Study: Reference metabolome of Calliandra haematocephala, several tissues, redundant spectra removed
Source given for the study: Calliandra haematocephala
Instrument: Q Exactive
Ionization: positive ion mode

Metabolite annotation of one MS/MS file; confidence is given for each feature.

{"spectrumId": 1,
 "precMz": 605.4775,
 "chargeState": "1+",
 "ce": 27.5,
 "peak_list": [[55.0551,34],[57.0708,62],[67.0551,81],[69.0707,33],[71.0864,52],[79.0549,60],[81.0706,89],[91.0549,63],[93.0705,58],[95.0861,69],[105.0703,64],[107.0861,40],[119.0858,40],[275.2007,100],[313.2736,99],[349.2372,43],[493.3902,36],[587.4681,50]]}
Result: Composition C37H65O6+; not identified further.
Assigned peaks: 55.0551 C4H7+; 57.0708 C4H9+; 67.0551 C5H7+; 69.0707 C5H9+; 71.0864 C5H11+; 79.0549 C6H7+; 81.0706 C6H9+; 91.0549 C7H7+; 93.0705 C7H9+; 95.0861 C7H11+; 105.0703 C8H9+; 107.0861 C8H11+; 119.0858 C9H11+; 275.2007 C18H27O2+; 313.2736 C19H37O3+; 349.2372 C21H33O4+; 493.3902 C30H53O5+; 587.4681 C37H63O5+ (loss of H2O)

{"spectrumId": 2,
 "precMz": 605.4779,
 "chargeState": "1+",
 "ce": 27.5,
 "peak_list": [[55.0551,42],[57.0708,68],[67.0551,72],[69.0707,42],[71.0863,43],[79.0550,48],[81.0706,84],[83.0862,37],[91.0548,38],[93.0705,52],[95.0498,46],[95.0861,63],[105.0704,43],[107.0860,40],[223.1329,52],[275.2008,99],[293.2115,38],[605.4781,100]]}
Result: Composition C37H65O6+; not identified further.
Assigned peaks: 55.0551 C4H7+; 57.0708 C4H9+; 67.0551 C5H7+; 69.0707 C5H9+; 71.0863 C5H11+; 79.0550 C6H7+; 81.0706 C6H9+; 83.0862 C6H11+; 91.0548 C7H7+; 93.0705 C7H9+; 95.0498 C6H7O+; 95.0861 C7H11+; 105.0704 C8H9+; 107.0860 C8H11+; 223.1329 C13H19O3+; 275.2008 C18H27O2+; 293.2115 C18H29O3+; 605.4781 C37H65O6+ precursor

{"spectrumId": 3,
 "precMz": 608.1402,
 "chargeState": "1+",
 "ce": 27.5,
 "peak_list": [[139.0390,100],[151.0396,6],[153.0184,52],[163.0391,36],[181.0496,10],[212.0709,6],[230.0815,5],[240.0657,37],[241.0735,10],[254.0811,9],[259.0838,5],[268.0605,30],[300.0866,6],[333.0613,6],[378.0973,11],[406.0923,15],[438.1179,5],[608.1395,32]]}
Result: Ion C30H26NO13+, likely [M+H]+ of C30H25NO13; structure open.
Assigned peaks: 139.0390 C7H7O3+; 151.0396 C8H7O3+; 153.0184 C7H5O4+; 163.0391 C9H7O3+; 181.0496 C9H9O4+; 212.0709 C13H10NO2+; 230.0815 C13H12NO3+; 240.0657 C14H10NO3+; 241.0735 C14H11NO3+•; 254.0811 C15H12NO3+; 268.0605 C15H10NO4+; 300.0866 C16H14NO5+; 333.0613 C16H13O8+; 378.0973 C21H16NO6+; 406.0923 C22H16NO7+; 438.1179 C23H20NO8+; 608.1395 C30H26NO13+ precursor

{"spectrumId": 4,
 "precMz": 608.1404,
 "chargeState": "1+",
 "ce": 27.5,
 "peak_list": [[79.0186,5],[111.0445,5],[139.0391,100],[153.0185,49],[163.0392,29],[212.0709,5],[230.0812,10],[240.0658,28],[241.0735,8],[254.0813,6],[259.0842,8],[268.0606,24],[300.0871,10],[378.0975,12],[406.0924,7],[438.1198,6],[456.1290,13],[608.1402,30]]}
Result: Ion C30H26NO13+, likely [M+H]+ of C30H25NO13; structure open.
Assigned peaks: 79.0186 C5H3O+; 111.0445 C6H7O2+; 139.0391 C7H7O3+; 153.0185 C7H5O4+; 163.0392 C9H7O3+; 212.0709 C13H10NO2+; 230.0812 C13H12NO3+; 240.0658 C14H10NO3+; 254.0813 C15H12NO3+; 268.0606 C15H10NO4+; 300.0871 C16H14NO5+; 378.0975 C21H16NO6+; 406.0924 C22H16NO7+; 438.1198 C23H20NO8+; 456.1290 C23H22NO9+; 608.1402 C30H26NO13+ precursor

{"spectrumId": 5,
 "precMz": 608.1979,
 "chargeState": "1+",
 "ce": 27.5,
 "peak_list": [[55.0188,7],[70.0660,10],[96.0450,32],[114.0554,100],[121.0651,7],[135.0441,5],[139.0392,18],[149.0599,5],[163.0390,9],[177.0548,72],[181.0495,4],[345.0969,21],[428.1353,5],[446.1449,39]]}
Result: Composition C28H34NO14+; not identified further.
Assigned peaks: 55.0188 C3H3O+; 70.0660 C4H8N+; 96.0450 C5H6NO+; 114.0554 C5H8NO2+; 121.0651 C8H9O+; 135.0441 C8H7O2+; 139.0392 C7H7O3+; 149.0599 C9H9O2+; 163.0390 C9H7O3+; 177.0548 C10H9O3+; 345.0969 C18H17O7+; 428.1353 C22H22NO8+; 446.1449 C22H24NO9+

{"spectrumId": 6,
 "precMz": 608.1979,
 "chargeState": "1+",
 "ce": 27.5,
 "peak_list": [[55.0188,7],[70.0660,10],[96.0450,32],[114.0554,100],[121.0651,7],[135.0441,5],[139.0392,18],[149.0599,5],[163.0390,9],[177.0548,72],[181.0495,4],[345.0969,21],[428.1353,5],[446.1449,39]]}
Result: Composition C28H34NO14+; not identified further.
Assigned peaks: 55.0188 C3H3O+; 70.0660 C4H8N+; 96.0450 C5H6NO+; 114.0554 C5H8NO2+; 121.0651 C8H9O+; 135.0441 C8H7O2+; 139.0392 C7H7O3+; 149.0599 C9H9O2+; 163.0390 C9H7O3+; 177.0548 C10H9O3+; 345.0969 C18H17O7+; 428.1353 C22H22NO8+; 446.1449 C22H24NO9+

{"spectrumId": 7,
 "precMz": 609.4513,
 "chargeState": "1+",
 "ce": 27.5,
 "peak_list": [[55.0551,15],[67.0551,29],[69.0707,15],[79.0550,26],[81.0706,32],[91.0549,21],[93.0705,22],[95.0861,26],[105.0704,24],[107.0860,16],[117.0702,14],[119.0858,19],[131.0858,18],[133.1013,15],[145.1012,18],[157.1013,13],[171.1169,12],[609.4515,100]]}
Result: Composition C39H61O5+; not identified further.
Assigned peaks: 55.0551 C4H7+; 67.0551 C5H7+; 69.0707 C5H9+; 79.0550 C6H7+; 81.0706 C6H9+; 91.0549 C7H7+; 93.0705 C7H9+; 95.0861 C7H11+; 105.0704 C8H9+; 107.0860 C8H11+; 117.0702 C9H9+; 119.0858 C9H11+; 131.0858 C10H11+; 133.1013 C10H13+; 145.1012 C11H13+; 157.1013 C12H13+; 171.1169 C13H15+; 609.4515 C39H61O5+ precursor

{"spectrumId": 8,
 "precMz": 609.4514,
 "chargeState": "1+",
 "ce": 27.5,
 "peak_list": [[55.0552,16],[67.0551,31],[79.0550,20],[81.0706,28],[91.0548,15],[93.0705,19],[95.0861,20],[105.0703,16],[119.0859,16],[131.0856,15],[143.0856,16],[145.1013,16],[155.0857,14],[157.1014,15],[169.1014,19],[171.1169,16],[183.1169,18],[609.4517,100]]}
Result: Composition C39H61O5+; not identified further.
Assigned peaks: 55.0552 C4H7+; 67.0551 C5H7+; 79.0550 C6H7+; 81.0706 C6H9+; 91.0548 C7H7+; 93.0705 C7H9+; 95.0861 C7H11+; 105.0703 C8H9+; 119.0859 C9H11+; 131.0856 C10H11+; 143.0856 C11H11+; 145.1013 C11H13+; 155.0857 C12H11+; 157.1014 C12H13+; 169.1014 C13H13+; 171.1169 C13H15+; 183.1169 C14H15+; 609.4517 C39H61O5+ precursor

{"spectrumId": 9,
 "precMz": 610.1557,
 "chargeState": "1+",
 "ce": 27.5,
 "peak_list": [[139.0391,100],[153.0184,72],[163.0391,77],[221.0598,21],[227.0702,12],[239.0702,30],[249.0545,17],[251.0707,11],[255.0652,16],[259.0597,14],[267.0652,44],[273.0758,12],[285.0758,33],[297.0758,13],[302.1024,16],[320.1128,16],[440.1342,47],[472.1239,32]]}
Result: Ion C30H28NO13+, likely [M+H]+ of C30H27NO13; structure open.
Assigned peaks: 139.0391 C7H7O3+; 153.0184 C7H5O4+; 163.0391 C9H7O3+; 221.0598 C15H9O2+; 227.0702 C14H11O3+; 239.0702 C15H11O3+; 249.0545 C16H9O3+; 251.0707 C16H11O3+; 255.0652 C15H11O4+; 259.0597 C14H11O5+; 267.0652 C16H11O4+; 273.0758 C15H13O5+; 285.0758 C16H13O5+; 297.0758 C17H13O5+; 302.1024 C16H16NO5+; 320.1128 C16H18NO6+; 440.1342 C23H22NO8+; 472.1239 C23H22NO10+

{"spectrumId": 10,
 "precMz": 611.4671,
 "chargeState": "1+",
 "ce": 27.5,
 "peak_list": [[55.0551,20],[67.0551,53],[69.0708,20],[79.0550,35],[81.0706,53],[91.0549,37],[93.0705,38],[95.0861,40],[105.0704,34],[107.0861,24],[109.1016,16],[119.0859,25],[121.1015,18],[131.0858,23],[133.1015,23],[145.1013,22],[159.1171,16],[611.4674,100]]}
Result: Composition C39H63O5+; not identified further.
Assigned peaks: 55.0551 C4H7+; 67.0551 C5H7+; 69.0708 C5H9+; 79.0550 C6H7+; 81.0706 C6H9+; 91.0549 C7H7+; 93.0705 C7H9+; 95.0861 C7H11+; 105.0704 C8H9+; 107.0861 C8H11+; 109.1016 C8H13+; 119.0859 C9H11+; 121.1015 C9H13+; 131.0858 C10H11+; 133.1015 C10H13+; 145.1013 C11H13+; 159.1171 C12H15+; 611.4674 C39H63O5+ precursor

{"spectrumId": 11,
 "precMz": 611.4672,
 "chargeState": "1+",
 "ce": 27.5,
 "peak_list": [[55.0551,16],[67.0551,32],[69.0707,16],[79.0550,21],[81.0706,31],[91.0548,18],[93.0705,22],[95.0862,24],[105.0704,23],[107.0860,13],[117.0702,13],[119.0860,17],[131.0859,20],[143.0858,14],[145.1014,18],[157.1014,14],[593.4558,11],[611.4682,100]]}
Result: Composition C39H63O5+; not identified further.
Assigned peaks: 55.0551 C4H7+; 67.0551 C5H7+; 69.0707 C5H9+; 79.0550 C6H7+; 81.0706 C6H9+; 91.0548 C7H7+; 93.0705 C7H9+; 95.0862 C7H11+; 105.0704 C8H9+; 107.0860 C8H11+; 117.0702 C9H9+; 119.0860 C9H11+; 131.0859 C10H11+; 143.0858 C11H11+; 145.1014 C11H13+; 157.1014 C12H13+; 593.4558 C39H61O4+ (loss of H2O); 611.4682 C39H63O5+ precursor

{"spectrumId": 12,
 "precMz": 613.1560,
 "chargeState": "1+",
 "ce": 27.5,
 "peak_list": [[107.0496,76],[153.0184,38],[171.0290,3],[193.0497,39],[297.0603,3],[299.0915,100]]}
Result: Composition C30H29O14+; not identified further.
Assigned peaks: 107.0496 C7H7O+; 153.0184 C7H5O4+; 193.0497 C10H9O4+; 299.0915 C17H15O5+

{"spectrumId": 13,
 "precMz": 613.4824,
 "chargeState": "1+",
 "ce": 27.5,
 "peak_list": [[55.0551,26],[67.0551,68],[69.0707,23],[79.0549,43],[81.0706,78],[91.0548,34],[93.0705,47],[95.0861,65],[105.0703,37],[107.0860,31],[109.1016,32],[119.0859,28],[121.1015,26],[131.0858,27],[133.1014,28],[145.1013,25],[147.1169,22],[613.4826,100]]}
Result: Ion C39H65O5+, likely [M+H]+ of C39H64O5; structure open. Likely class: Glycerolipids.
Assigned peaks: 55.0551 C4H7+; 67.0551 C5H7+; 69.0707 C5H9+; 79.0549 C6H7+; 81.0706 C6H9+; 91.0548 C7H7+; 93.0705 C7H9+; 95.0861 C7H11+; 105.0703 C8H9+; 107.0860 C8H11+; 109.1016 C8H13+; 119.0859 C9H11+; 121.1015 C9H13+; 131.0858 C10H11+; 133.1014 C10H13+; 145.1013 C11H13+; 147.1169 C11H15+; 613.4826 C39H65O5+ precursor

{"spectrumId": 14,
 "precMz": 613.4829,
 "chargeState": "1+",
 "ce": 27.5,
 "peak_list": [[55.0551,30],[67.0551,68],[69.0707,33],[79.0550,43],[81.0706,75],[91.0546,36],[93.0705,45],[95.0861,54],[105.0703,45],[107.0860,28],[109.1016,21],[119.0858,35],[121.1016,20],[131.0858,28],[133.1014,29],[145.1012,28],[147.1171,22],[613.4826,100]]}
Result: Ion C39H65O5+, likely [M+H]+ of C39H64O5; structure open. Likely class: Glycerolipids.
Assigned peaks: 55.0551 C4H7+; 67.0551 C5H7+; 69.0707 C5H9+; 79.0550 C6H7+; 81.0706 C6H9+; 91.0546 C7H7+; 93.0705 C7H9+; 95.0861 C7H11+; 105.0703 C8H9+; 107.0860 C8H11+; 109.1016 C8H13+; 119.0858 C9H11+; 121.1016 C9H13+; 131.0858 C10H11+; 133.1014 C10H13+; 145.1012 C11H13+; 147.1171 C11H15+; 613.4826 C39H65O5+ precursor

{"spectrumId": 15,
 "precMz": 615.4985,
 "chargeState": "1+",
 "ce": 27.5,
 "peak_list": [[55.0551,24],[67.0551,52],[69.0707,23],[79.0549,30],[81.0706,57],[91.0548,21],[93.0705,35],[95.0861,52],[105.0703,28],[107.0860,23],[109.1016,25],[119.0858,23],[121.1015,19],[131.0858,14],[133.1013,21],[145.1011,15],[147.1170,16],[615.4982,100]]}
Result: Ion C39H67O5+, likely [M+H]+ of C39H66O5; structure open. Likely class: Glycerolipids.
Assigned peaks: 55.0551 C4H7+; 67.0551 C5H7+; 69.0707 C5H9+; 79.0549 C6H7+; 81.0706 C6H9+; 91.0548 C7H7+; 93.0705 C7H9+; 95.0861 C7H11+; 105.0703 C8H9+; 107.0860 C8H11+; 109.1016 C8H13+; 119.0858 C9H11+; 121.1015 C9H13+; 131.0858 C10H11+; 133.1013 C10H13+; 145.1011 C11H13+; 147.1170 C11H15+; 615.4982 C39H67O5+ precursor

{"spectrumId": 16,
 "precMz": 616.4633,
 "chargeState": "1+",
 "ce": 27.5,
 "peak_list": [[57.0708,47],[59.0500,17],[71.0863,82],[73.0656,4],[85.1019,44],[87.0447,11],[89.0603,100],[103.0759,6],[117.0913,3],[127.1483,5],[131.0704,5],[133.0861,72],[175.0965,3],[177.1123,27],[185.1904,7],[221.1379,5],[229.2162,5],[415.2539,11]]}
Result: Ion C30H66NO11+, likely [M+NH4]+ of C30H62O11; structure open. Likely class: Organooxygen compounds.
Assigned peaks: 57.0708 C4H9+; 59.0500 C3H7O+; 71.0863 C5H11+; 85.1019 C6H13+; 87.0447 C4H7O2+; 89.0603 C4H9O2+; 103.0759 C5H11O2+; 127.1483 C9H19+; 131.0704 C6H11O3+; 133.0861 C6H13O3+; 177.1123 C8H17O4+; 185.1904 C12H25O+; 221.1379 C10H21O5+; 229.2162 C14H29O2+; 415.2539 C18H39O10+
Ranked candidates for C30H62O11 [M+NH4]+: CCCCCCCCCCOCCOCCOCCOCCOCCOCCOCCOCCOCCOCCO (46%); other (54%)

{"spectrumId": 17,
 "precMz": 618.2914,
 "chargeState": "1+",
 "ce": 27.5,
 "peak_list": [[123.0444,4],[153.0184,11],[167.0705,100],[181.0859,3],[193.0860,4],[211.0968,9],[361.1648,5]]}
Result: Ion C32H44NO11+, likely [M+NH4]+ of C32H40O11; structure open.
Assigned peaks: 123.0444 C7H7O2+; 153.0184 C7H5O4+; 167.0705 C9H11O3+; 211.0968 C11H15O4+; 361.1648 C20H25O6+

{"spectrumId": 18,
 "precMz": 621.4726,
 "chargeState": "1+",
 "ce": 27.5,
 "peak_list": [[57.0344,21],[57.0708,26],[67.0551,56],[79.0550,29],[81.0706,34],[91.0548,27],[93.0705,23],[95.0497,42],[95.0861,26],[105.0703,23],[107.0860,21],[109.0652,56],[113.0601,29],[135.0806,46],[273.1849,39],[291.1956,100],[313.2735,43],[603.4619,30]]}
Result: Composition C37H65O7+; not identified further.
Assigned peaks: 57.0344 C3H5O+; 57.0708 C4H9+; 67.0551 C5H7+; 79.0550 C6H7+; 81.0706 C6H9+; 91.0548 C7H7+; 93.0705 C7H9+; 95.0497 C6H7O+; 95.0861 C7H11+; 105.0703 C8H9+; 107.0860 C8H11+; 109.0652 C7H9O+; 113.0601 C6H9O2+; 135.0806 C9H11O+; 273.1849 C18H25O2+; 291.1956 C18H27O3+; 313.2735 C19H37O3+; 603.4619 C37H63O6+ (loss of H2O)

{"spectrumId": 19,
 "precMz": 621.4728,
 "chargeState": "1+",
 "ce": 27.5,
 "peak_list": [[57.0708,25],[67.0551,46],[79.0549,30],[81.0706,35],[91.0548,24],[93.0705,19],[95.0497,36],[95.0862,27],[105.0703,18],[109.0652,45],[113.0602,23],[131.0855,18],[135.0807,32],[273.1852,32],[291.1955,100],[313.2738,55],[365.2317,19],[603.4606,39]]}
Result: Composition C37H65O7+; not identified further.
Assigned peaks: 57.0708 C4H9+; 67.0551 C5H7+; 79.0549 C6H7+; 81.0706 C6H9+; 91.0548 C7H7+; 93.0705 C7H9+; 95.0497 C6H7O+; 95.0862 C7H11+; 105.0703 C8H9+; 109.0652 C7H9O+; 113.0602 C6H9O2+; 131.0855 C10H11+; 135.0807 C9H11O+; 273.1852 C18H25O2+; 291.1955 C18H27O3+; 313.2738 C19H37O3+; 365.2317 C21H33O5+

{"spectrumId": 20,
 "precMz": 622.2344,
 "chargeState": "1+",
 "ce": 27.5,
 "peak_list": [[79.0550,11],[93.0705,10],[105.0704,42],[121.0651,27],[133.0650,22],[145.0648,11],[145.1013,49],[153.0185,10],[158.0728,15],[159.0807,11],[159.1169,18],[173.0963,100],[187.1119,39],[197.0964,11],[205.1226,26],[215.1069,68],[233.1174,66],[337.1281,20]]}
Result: Ion C26H40NO16+, likely [M+NH4]+ of C26H36O16; structure open.
Assigned peaks: 79.0550 C6H7+; 93.0705 C7H9+; 105.0704 C8H9+; 121.0651 C8H9O+; 133.0650 C9H9O+; 145.0648 C10H9O+; 145.1013 C11H13+; 153.0185 C7H5O4+; 158.0728 C11H10O+•; 159.0807 C11H11O+; 159.1169 C12H15+; 173.0963 C12H13O+; 187.1119 C13H15O+; 197.0964 C14H13O+; 205.1226 C13H17O2+; 215.1069 C14H15O2+; 233.1174 C14H17O3+; 337.1281 C17H21O7+

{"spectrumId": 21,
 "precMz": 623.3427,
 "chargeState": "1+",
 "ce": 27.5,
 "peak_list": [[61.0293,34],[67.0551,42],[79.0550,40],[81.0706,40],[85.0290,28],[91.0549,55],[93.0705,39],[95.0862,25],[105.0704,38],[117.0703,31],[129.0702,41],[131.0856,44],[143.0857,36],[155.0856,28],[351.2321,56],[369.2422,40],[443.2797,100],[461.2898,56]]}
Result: Composition C33H51O11+; not identified further.
Assigned peaks: 61.0293 C2H5O2+; 67.0551 C5H7+; 79.0550 C6H7+; 81.0706 C6H9+; 85.0290 C4H5O2+; 91.0549 C7H7+; 93.0705 C7H9+; 95.0862 C7H11+; 105.0704 C8H9+; 117.0703 C9H9+; 129.0702 C10H9+; 131.0856 C10H11+; 143.0857 C11H11+; 155.0856 C12H11+; 351.2321 C24H31O2+; 369.2422 C24H33O3+; 443.2797 C27H39O5+; 461.2898 C27H41O6+

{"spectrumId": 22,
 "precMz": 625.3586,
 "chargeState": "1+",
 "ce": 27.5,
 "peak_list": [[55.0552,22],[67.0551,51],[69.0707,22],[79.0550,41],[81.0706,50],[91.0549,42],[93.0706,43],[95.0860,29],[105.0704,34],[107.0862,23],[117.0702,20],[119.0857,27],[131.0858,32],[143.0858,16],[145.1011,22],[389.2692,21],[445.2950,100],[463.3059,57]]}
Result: Composition C33H53O11+; not identified further.
Assigned peaks: 55.0552 C4H7+; 67.0551 C5H7+; 69.0707 C5H9+; 79.0550 C6H7+; 81.0706 C6H9+; 91.0549 C7H7+; 93.0706 C7H9+; 95.0860 C7H11+; 105.0704 C8H9+; 107.0862 C8H11+; 117.0702 C9H9+; 119.0857 C9H11+; 131.0858 C10H11+; 143.0858 C11H11+; 145.1011 C11H13+; 389.2692 C24H37O4+; 445.2950 C27H41O5+; 463.3059 C27H43O6+

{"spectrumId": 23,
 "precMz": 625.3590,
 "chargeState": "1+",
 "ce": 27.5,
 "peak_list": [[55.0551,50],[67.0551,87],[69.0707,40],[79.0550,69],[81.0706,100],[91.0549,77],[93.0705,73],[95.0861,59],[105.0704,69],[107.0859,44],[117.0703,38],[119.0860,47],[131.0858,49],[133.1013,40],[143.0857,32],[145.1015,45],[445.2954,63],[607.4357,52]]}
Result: Composition C33H53O11+; not identified further.
Assigned peaks: 55.0551 C4H7+; 67.0551 C5H7+; 69.0707 C5H9+; 79.0550 C6H7+; 81.0706 C6H9+; 91.0549 C7H7+; 93.0705 C7H9+; 95.0861 C7H11+; 105.0704 C8H9+; 107.0859 C8H11+; 117.0703 C9H9+; 119.0860 C9H11+; 131.0858 C10H11+; 133.1013 C10H13+; 143.0857 C11H11+; 145.1015 C11H13+; 445.2954 C27H41O5+

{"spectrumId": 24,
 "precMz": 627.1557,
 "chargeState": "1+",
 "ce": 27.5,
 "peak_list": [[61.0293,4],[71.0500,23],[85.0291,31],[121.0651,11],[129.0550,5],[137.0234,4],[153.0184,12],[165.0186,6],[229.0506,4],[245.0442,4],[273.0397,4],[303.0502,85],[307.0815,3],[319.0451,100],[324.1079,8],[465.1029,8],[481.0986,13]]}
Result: Ion C27H31O17+, likely [M+H]+ of C27H30O17; structure open. Likely class: Flavonoids.
Assigned peaks: 71.0500 C4H7O+; 85.0291 C4H5O2+; 121.0651 C8H9O+; 129.0550 C6H9O3+; 137.0234 C7H5O3+; 153.0184 C7H5O4+; 165.0186 C8H5O4+; 245.0442 C13H9O5+; 303.0502 C15H11O7+; 319.0451 C15H11O8+; 465.1029 C21H21O12+; 481.0986 C21H21O13+

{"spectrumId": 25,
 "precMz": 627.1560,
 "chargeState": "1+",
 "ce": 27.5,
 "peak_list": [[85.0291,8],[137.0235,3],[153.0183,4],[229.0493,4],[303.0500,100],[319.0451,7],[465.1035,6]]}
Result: [M+H]+ of C27H30O17: Quercetin 3-O-sophoroside, O=c1c(OC2OC(CO)C(O)C(O)C2OC2OC(CO)C(O)C(O)C2O)c(-c2ccc(O)c(O)c2)oc2cc(O)cc(O)c12, or an isomer much like it. Likely class: Flavonoids.
Assigned peaks: 85.0291 C4H5O2+; 153.0183 C7H5O4+; 303.0500 C15H11O7+; 319.0451 C15H11O8+; 465.1035 C21H21O12+
Ranked candidates for C27H30O17 [M+H]+: q-Gal-glu, O=c1c(OC2OC(CO)C(O)C(O)C2O)c(-c2ccc(O)c(O)c2)oc2cc(OC3OC(CO)C(O)C(O)C3O)cc(O)c12 (24%); Quercetin 3-gentiobioside, O=c1c(OC2OC(COC3OC(CO)C(O)C(O)C3O)C(O)C(O)C2O)c(-c2ccc(O)c(O)c2)oc2cc(O)cc(O)c12 (7%); Quercetin 3-O-sophoroside, O=c1c(OC2OC(CO)C(O)C(O)C2OC2OC(CO)C(O)C(O)C2O)c(-c2ccc(O)c(O)c2)oc2cc(O)cc(O)c12 (7%); Quercetin-3,4'-O-di-beta-glucoside, O=c1c(OC2OC(CO)C(O)C(O)C2O)c(-c2ccc(OC3OC(CO)C(O)C(O)C3O)c(O)c2)oc2cc(O)cc(O)c12 (4%); Quercetin 3-beta-laminaribioside, O=c1c(OC2OC(CO)C(O)C(OC3OC(CO)C(O)C(O)C3O)C2O)c(-c2ccc(O)c(O)c2)oc2cc(O)cc(O)c12 (4%); other (54%)

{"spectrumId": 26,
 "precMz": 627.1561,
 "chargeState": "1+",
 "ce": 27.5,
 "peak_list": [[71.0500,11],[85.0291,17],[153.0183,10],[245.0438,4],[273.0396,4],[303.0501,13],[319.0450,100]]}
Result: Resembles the [M+H]+ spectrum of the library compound (CC1OC(OCC2OC(Oc3c(-c4cccc(O)c4O)oc4cc(O)cc(O)c4c3=O)C(O)C(O)C2O)C(O)C(O)C1O, m/z 611.1607); the precursor differs by +O. Ion C27H31O17+, neutral C27H30O17. Most simply an extra oxygen (hydroxylated or oxidized form), position undetermined.
Assigned peaks: 71.0500 C4H7O+; 85.0291 C4H5O2+; 153.0183 C7H5O4+; 245.0438 C13H9O5+; 273.0396 C14H9O6+; 303.0501 C15H11O7+; 319.0450 C15H11O8+

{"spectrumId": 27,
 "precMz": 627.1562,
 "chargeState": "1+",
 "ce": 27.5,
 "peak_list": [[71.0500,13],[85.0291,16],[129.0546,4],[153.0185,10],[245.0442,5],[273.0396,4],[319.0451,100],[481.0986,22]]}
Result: Tentative: myricetin-3-rutinoside (C27H30O17, [M+H]+), CC1OC(OCC2OC(Oc3c(-c4cc(O)c(O)c(O)c4)oc4cc(O)cc(O)c4c3=O)C(O)C(O)C2O)C(O)C(O)C1O, or a close isomer. Belongs to Phenylpropanoids and polyketides > Flavonoids.
Assigned peaks: 71.0500 C4H7O+; 85.0291 C4H5O2+; 129.0546 C6H9O3+; 319.0451 C15H11O8+; 481.0986 C21H21O13+

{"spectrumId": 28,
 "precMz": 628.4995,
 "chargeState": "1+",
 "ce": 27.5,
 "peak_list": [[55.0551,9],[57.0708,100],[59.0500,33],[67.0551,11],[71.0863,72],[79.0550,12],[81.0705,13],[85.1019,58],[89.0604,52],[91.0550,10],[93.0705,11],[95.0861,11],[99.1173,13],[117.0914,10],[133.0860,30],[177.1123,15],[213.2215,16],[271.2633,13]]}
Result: Ion C32H70NO10+, likely [M+NH4]+ of C32H66O10; structure open. Likely class: Organooxygen compounds.
Assigned peaks: 55.0551 C4H7+; 57.0708 C4H9+; 59.0500 C3H7O+; 67.0551 C5H7+; 71.0863 C5H11+; 79.0550 C6H7+; 81.0705 C6H9+; 85.1019 C6H13+; 89.0604 C4H9O2+; 91.0550 C7H7+; 93.0705 C7H9+; 95.0861 C7H11+; 99.1173 C7H15+; 117.0914 C6H13O2+; 133.0860 C6H13O3+; 177.1123 C8H17O4+; 213.2215 C14H29O+; 271.2633 C17H35O2+
Ranked candidates for C32H66O10 [M+NH4]+: CCCCCCCCCCOCC(C)OCC(C)OCC(C)OCC(C)OCCOCCOCCOCCOCCO (in silico) (17%); other (83%)

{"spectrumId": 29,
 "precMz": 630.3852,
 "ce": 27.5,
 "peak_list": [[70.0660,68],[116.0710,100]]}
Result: No annotation.
